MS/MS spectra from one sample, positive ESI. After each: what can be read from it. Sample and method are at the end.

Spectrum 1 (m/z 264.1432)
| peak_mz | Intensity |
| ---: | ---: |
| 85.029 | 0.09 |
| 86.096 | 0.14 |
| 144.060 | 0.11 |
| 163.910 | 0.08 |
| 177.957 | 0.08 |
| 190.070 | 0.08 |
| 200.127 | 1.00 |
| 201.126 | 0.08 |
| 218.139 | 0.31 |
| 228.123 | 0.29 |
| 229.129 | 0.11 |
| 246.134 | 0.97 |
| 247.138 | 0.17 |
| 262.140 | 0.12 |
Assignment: Ion C11H22NO6+, likely [M+H]+ of C11H21NO6; structure open. Class: Carboxylic acids and derivatives. Elutes at 30 s.
Assigned peaks: 246.134 = C11H20NO5+ (loss of H2O) | 228.123 = C11H18NO4+ (loss of 2 H2O) | 218.139 = C10H20NO4+ (loss of CH2O2) | 200.127 = C10H18NO3+ (loss of CH2O2 + H2O) | 190.070 = C7H12NO5+ (loss of C4H10O) | 86.096 = C5H12N+ | 85.029 = C4H5O2+
Chance of each structure for C11H21NO6 [M+H]+: 0.19 CC(C)CC(NCC(=O)C(O)C(O)CO)C(=O)O | 0.11 CC(C)CC(NCC1(O)OCC(O)C1O)C(=O)O (in silico) | 0.04 CCC(C)C(NCC(=O)C(O)C(O)CO)C(=O)O | 0.66 none of these

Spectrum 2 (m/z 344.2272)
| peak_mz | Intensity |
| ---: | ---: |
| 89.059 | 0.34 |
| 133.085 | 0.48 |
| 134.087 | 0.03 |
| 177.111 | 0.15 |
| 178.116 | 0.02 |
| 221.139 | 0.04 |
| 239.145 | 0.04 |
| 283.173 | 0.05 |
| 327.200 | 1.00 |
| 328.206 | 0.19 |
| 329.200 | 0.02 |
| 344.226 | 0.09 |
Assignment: [M+NH4]+ of C14H30O8: heptaethylene glycol, OCCOCCOCCOCCOCCOCCOCCO. Elutes at 141 s.
Assigned peaks: 344.226 = C14H34NO8+ (precursor) | 327.200 = C14H31O8+ (loss of NH3) | 177.111 = C8H17O4+ | 133.085 = C6H13O3+ | 89.059 = C4H9O2+
Chance of each structure for C14H30O8 [M+NH4]+: 0.97 heptaethylene glycol, OCCOCCOCCOCCOCCOCCOCCO | 0.03 none of these

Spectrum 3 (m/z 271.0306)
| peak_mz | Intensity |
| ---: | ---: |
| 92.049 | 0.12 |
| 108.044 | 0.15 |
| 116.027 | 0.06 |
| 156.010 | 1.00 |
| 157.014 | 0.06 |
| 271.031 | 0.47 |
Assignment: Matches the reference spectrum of sulfamethizole. Formula C9H10N4O2S2, ion [M+H]+, structure c1(N)ccc(S(=O)(=O)Nc2nnc(C)s2)cc1. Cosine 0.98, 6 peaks. Elutes at 150 s.
Assigned peaks: 271.031 = C9H11N4O2S2+ (precursor) | 156.010 = C6H6NO2S+ | 116.027 = C3H6N3S+ | 108.044 = C6H6NO+ | 92.049 = C6H6N+

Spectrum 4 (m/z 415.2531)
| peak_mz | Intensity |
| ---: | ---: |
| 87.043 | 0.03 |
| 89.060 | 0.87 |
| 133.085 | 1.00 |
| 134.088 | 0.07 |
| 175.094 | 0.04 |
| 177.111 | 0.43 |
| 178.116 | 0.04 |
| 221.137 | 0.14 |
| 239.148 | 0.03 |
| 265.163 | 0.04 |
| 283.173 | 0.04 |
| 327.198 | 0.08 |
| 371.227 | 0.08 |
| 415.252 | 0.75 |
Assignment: [M+H]+, C18H38O10, C(COCCOCCOCCO)OCCOCCOCCOCCOCCO, Nonaethylene glycol [level 2]. Elutes at 157 s.
Assigned peaks: 415.252 = C18H39O10+ (precursor) | 371.227 = C16H35O9+ (loss of C2H4O) | 265.163 = C12H25O6+ | 239.148 = C10H23O6+ | 221.137 = C10H21O5+ | 177.111 = C8H17O4+ | 133.085 = C6H13O3+ | 89.060 = C4H9O2+ | 87.043 = C4H7O2+

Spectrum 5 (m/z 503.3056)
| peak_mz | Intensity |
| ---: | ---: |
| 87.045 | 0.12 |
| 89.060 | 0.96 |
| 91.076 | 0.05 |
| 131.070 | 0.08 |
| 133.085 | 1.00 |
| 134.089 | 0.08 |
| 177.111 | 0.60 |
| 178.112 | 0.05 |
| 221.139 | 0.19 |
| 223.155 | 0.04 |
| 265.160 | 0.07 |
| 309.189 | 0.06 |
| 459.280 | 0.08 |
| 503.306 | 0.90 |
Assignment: undecaethylene glycol, C22H46O12, [M+H]+, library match (level 2). SMILES OCCOCCOCCOCCOCCOCCOCCOCCOCCOCCOCCO No standard was run, so an isomer is possible. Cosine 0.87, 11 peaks. Elutes at 170 s.
Assigned peaks: 503.306 = C22H47O12+ (precursor) | 221.139 = C10H21O5+ | 177.111 = C8H17O4+ | 133.085 = C6H13O3+ | 131.070 = C6H11O3+ | 89.060 = C4H9O2+

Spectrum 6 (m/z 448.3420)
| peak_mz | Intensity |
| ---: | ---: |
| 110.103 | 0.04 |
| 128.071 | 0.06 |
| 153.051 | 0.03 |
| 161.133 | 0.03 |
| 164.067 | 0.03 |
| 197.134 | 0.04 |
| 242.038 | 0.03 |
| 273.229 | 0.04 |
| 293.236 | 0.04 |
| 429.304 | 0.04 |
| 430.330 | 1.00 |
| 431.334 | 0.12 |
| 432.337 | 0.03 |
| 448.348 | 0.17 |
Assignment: Composition C27H46NO4+; not identified further. Elutes at 226 s.
Assigned peaks: 430.330 = C27H44NO3+ (loss of H2O) | 128.071 = C6H10NO2+

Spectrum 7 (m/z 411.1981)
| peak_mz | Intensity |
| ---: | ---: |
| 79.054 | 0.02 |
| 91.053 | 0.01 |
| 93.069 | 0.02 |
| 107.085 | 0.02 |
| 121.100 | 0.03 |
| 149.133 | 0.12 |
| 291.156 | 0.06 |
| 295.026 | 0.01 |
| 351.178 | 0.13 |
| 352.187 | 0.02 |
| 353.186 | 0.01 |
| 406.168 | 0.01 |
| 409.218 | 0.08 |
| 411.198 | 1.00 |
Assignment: Ion C19H32NaO8+, likely [M+Na]+ of C19H32O8; structure open. Elutes at 314 s.
Assigned peaks: 411.198 = C19H32NaO8+ (precursor) | 351.178 = C17H28NaO6+ (loss of C2H4O2) | 291.156 = C15H24NaO4+ | 149.133 = C11H17+ | 107.085 = C8H11+ | 93.069 = C7H9+ | 79.054 = C6H7+

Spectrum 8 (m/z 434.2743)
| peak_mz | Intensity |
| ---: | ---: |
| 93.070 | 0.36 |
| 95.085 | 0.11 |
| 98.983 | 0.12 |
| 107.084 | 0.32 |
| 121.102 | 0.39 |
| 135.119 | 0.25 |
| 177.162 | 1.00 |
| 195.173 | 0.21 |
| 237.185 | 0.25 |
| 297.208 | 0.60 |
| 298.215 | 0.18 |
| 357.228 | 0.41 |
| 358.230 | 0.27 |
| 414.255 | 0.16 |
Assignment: Composition C21H40NO8+; not identified further. Elutes at 343 s.
Assigned peaks: 357.228 = C19H33O6+ (loss of C2H7NO2) | 298.215 = C20H28NO+ | 297.208 = C20H27NO+• | 237.185 = C15H25O2+ | 195.173 = C13H23O+ | 177.162 = C13H21+ | 121.102 = C9H13+ | 95.085 = C7H11+ | 93.070 = C7H9+

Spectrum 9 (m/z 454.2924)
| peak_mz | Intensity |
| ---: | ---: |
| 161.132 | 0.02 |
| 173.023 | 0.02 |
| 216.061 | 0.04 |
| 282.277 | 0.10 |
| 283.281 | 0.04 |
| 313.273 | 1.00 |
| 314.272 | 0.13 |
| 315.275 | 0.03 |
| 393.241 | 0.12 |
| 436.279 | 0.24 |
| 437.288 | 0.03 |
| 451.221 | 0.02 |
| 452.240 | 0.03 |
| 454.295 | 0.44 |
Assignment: LPE 16:0, C21H44NO7P, [M+H]+; lysophosphatidylethanolamine by its class-specific fragments. Elutes at 348 s.
Assigned peaks: 454.295 = C21H45NO7P+ (precursor) | 436.279 = C21H43NO6P+ (loss of H2O) | 393.241 = C19H38O6P+ (loss of C2H7NO) | 313.273 = C19H37O3+ | 282.277 = C18H36NO+

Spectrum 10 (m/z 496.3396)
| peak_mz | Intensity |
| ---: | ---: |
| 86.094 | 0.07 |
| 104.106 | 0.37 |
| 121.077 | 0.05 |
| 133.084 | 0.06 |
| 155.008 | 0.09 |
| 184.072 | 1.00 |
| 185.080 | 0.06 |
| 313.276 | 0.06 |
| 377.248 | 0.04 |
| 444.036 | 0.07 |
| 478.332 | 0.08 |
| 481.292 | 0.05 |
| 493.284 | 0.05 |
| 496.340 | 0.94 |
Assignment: lysophosphatidylcholine; LPC 16:0; C24H50NO7P; [M+H]+. The spectrum gives chain length, not branching or attachment site. Elutes at 352 s.
Assigned peaks: 496.340 = C24H51NO7P+ (precursor) | 185.080 = C9H13O4+ | 184.072 = C5H15NO4P+

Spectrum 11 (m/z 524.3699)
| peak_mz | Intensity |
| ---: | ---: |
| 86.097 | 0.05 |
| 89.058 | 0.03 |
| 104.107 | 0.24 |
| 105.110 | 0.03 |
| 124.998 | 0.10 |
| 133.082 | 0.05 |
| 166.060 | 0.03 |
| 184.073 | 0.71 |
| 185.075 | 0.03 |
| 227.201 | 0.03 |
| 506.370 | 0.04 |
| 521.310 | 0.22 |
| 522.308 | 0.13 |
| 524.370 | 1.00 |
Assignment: lysophosphatidylcholine; LPC 18:0; C26H54NO7P; [M+H]+. Elutes at 386 s.
Assigned peaks: 524.370 = C26H55NO7P+ (precursor) | 184.073 = C5H15NO4P+ | 104.107 = C5H14NO+ | 86.097 = C5H12N+

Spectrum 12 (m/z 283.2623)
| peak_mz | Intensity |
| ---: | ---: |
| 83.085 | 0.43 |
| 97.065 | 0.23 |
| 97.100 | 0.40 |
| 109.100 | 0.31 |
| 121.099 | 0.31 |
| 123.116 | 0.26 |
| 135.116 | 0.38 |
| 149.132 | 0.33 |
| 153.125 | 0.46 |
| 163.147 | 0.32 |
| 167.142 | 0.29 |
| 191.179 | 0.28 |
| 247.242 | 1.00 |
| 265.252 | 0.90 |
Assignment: Composition C18H35O2+; not identified further. Elutes at 386 s.
Assigned peaks: 265.252 = C18H33O+ (loss of H2O) | 247.242 = C18H31+ (loss of 2 H2O) | 167.142 = C11H19O+ | 149.132 = C11H17+ | 135.116 = C10H15+ | 123.116 = C9H15+ | 109.100 = C8H13+ | 97.100 = C7H13+ | 97.065 = C6H9O+ | 83.085 = C6H11+

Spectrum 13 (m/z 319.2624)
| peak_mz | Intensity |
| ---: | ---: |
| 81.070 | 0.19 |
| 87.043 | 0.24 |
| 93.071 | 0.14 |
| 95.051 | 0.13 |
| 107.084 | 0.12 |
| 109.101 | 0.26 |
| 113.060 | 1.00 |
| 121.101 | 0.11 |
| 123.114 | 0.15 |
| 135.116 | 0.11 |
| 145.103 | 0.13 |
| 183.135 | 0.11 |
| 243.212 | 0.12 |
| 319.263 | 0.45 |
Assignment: Composition C21H35O2+; not identified further. Elutes at 393 s.
Assigned peaks: 319.263 = C21H35O2+ (precursor) | 243.212 = C18H27+ (loss of C3H8O2) | 135.116 = C10H15+ | 121.101 = C9H13+ | 113.060 = C6H9O2+ | 109.101 = C8H13+ | 107.084 = C8H11+ | 87.043 = C4H7O2+ | 81.070 = C6H9+

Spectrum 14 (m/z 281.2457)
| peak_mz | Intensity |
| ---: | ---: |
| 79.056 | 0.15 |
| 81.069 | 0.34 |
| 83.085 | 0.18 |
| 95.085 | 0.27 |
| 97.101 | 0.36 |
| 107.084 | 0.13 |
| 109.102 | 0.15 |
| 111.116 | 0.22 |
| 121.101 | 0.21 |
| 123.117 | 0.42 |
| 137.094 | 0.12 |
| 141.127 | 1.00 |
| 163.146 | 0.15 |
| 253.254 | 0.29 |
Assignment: Composition C18H33O2+; not identified further. Elutes at 397 s.
Assigned peaks: 253.254 = C17H33O+ (loss of CO) | 141.127 = C9H17O+ | 123.117 = C9H15+ | 121.101 = C9H13+ | 111.116 = C8H15+ | 97.101 = C7H13+ | 95.085 = C7H11+ | 83.085 = C6H11+ | 81.069 = C6H9+

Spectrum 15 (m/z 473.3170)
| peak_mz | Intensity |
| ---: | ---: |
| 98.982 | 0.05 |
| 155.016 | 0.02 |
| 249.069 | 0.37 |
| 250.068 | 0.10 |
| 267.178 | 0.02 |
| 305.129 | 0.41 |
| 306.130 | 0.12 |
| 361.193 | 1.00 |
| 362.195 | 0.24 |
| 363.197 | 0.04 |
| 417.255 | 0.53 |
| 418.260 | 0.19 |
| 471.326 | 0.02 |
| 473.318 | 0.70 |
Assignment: Ion C29H46O3P+, likely [M+H]+ of C29H45O3P; structure open. Elutes at 502 s.
Assigned peaks: 473.318 = C29H46O3P+ (precursor) | 417.255 = C25H38O3P+ (loss of C4H8) | 361.193 = C21H30O3P+ | 305.129 = C17H22O3P+
Chance of each structure for C29H45O3P [M+H]+: 0.25 CC(C)(C)c1ccc(OP(C)(=O)Oc2ccc(C(C)(C)C)cc2C(C)(C)C)c(C(C)(C)C)c1 | 0.14 bis(2,4-ditert-butylphenyl) methyl phosphite, COP(Oc1ccc(C(C)(C)C)cc1C(C)(C)C)Oc1ccc(C(C)(C)C)cc1C(C)(C)C | 0.11 Cc1cc(C(C)(C)C)c(OP(O)Oc2ccc(C(C)(C)C)cc2C(C)(C)C)c(C(C)(C)C)c1 | 0.50 none of these

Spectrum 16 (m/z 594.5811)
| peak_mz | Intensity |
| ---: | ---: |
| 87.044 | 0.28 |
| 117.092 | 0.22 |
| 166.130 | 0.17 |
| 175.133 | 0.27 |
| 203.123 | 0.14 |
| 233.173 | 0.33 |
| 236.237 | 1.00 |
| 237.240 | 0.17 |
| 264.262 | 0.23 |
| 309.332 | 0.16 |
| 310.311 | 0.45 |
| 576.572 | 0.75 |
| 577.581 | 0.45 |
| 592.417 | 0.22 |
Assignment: Composition C38H76NO3+; not identified further. Elutes at 559 s.
Assigned peaks: 576.572 = C38H74NO2+ (loss of H2O) | 310.311 = C20H40NO+ | 236.237 = C16H30N+ | 175.133 = C9H19O3+ | 87.044 = C4H7O2+

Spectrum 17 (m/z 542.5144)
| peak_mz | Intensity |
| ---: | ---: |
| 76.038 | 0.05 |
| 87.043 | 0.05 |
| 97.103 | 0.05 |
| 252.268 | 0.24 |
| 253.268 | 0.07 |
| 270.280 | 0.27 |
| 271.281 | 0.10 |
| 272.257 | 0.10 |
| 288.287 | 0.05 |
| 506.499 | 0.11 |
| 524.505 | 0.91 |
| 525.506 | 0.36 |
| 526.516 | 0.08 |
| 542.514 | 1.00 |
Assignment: Ion C33H68NO4+, likely [M+H]+ of C33H67NO4; structure open. Elutes at 564 s.
Assigned peaks: 542.514 = C33H68NO4+ (precursor) | 524.505 = C33H66NO3+ (loss of H2O) | 272.257 = C16H34NO2+ | 270.280 = C17H36NO+ | 252.268 = C17H34N+ | 87.043 = C4H7O2+ | 76.038 = C2H6NO2+

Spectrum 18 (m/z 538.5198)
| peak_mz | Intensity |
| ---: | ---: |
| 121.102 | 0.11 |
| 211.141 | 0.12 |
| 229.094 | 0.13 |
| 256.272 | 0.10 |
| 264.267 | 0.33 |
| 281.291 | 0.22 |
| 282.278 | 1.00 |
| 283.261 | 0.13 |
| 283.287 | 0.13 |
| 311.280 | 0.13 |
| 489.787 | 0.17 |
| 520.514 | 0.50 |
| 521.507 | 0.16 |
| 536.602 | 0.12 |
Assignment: ceramide; Cer 18:1;O2/16:0; C34H67NO3; [M+H]+. Elutes at 594 s.
Assigned peaks: 283.261 = C18H35O2+ | 282.278 = C18H36NO+ | 264.267 = C18H34N+ | 121.102 = C9H13+

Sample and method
Sample origin: Homo sapiens
Mass spectrometer: maXis impact HD
Preparation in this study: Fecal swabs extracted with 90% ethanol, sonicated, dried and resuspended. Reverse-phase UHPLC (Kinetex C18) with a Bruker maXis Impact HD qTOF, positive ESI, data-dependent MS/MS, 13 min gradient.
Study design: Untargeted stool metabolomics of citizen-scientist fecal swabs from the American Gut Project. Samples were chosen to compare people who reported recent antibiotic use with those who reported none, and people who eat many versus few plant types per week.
Material: stool (fecal swab)
Method: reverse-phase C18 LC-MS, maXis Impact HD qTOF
Extract: 90% ethanol-water
Project: American Gut Phase 1 - Metabolomics
